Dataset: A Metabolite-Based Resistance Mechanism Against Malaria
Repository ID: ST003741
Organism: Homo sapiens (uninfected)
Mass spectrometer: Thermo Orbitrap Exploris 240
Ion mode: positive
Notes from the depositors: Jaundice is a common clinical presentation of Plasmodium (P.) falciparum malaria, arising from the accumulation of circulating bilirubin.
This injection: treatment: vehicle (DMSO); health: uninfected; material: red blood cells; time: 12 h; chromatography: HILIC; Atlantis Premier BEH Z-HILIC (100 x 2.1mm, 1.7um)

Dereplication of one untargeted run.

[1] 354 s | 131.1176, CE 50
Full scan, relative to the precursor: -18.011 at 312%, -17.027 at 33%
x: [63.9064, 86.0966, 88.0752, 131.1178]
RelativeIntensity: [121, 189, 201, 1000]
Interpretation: Likely formula C6H14N2O ([M+H]+, ion C6H15N2O+). Confidence 0.90.
Assigned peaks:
  m/z 86.0966 C5H12N+ loss of CH3NO
  m/z 88.0752 C4H10NO+ loss of C2H5N
  m/z 131.1178 C6H15N2O+ precursor
Candidates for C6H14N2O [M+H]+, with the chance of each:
  7% isoleucinamide, CCC(C)C(N)C(N)=O
  4% 2-(ethylamino)butanamide, CCNC(CC)C(N)=O
  3% (NE)-N-[(2S)-2-amino-4-methylpentylidene]hydroxylamine, CC(C)CC(N)C=NO
  3% CC(C)CC(N)C(N)=O
  83% something else

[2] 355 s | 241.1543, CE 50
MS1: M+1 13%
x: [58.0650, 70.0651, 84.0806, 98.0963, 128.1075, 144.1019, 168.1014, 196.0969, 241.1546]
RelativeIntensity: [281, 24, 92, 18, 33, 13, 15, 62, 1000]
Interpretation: The ion is C12H21N2O3+. Likely class: Carboxylic acids and derivatives. Confidence 1.00.
Assigned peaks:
  m/z 58.0650 C3H8N+
  m/z 70.0651 C4H8N+
  m/z 84.0806 C5H10N+
  m/z 98.0963 C6H12N+
  m/z 128.1075 C7H14NO+
  m/z 144.1019 C7H14NO2+ loss of C5H7NO
  m/z 168.1014 C9H14NO2+ loss of C3H7NO
  m/z 196.0969 C10H14NO3+ loss of C2H7N
  m/z 241.1546 C12H21N2O3+ precursor
Candidates, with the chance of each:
  30% N,N-dimethyl-prolyl-proline, C[N+]1(C)CCCC1C(=O)N1CCCC1C(=O)O as [M]+
  3% CN(C)CCC=CC(=O)N1CCCC1C(=O)O as [M+H]+ (in silico)
  67% something else

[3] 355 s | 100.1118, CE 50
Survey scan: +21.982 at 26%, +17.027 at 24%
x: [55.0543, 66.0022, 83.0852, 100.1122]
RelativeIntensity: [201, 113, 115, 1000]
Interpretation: The ion is C6H14N+. Confidence 1.00.
Assigned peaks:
  m/z 55.0543 C4H7+ loss of C2H7N
  m/z 83.0852 C6H11+ loss of NH3
  m/z 100.1122 C6H14N+ precursor

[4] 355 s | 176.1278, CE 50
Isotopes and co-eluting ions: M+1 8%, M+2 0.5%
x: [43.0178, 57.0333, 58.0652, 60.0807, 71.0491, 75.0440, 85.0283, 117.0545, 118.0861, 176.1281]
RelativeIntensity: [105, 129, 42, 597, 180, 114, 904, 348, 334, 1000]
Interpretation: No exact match. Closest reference: Carnitine, C[N+](C)(C)CC(O)CC(=O)[O-] ([M+H]+ 162.1125), shifted by +14.0157 (+CH2). Likely C8H17NO3, observed as [M+H]+. Suggests one more CH2 (methylated form or homolog). Treat the relationship as a lead only.
Assigned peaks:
  m/z 43.0178 C2H3O+
  m/z 57.0333 C3H5O+
  m/z 58.0652 C3H8N+
  m/z 60.0807 C3H10N+
  m/z 71.0491 C4H7O+
  m/z 75.0440 C3H7O2+
  m/z 85.0283 C4H5O2+ loss of C4H13NO
  m/z 117.0545 C5H9O3+ loss of C3H9N
  m/z 176.1281 C8H18NO3+ precursor

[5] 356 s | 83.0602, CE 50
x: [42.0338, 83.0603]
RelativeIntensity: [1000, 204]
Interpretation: The ion is C4H7N2+. Confidence 1.00.
Assigned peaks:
  m/z 42.0338 C2H4N+ loss of C2H3N
  m/z 83.0603 C4H7N2+ precursor
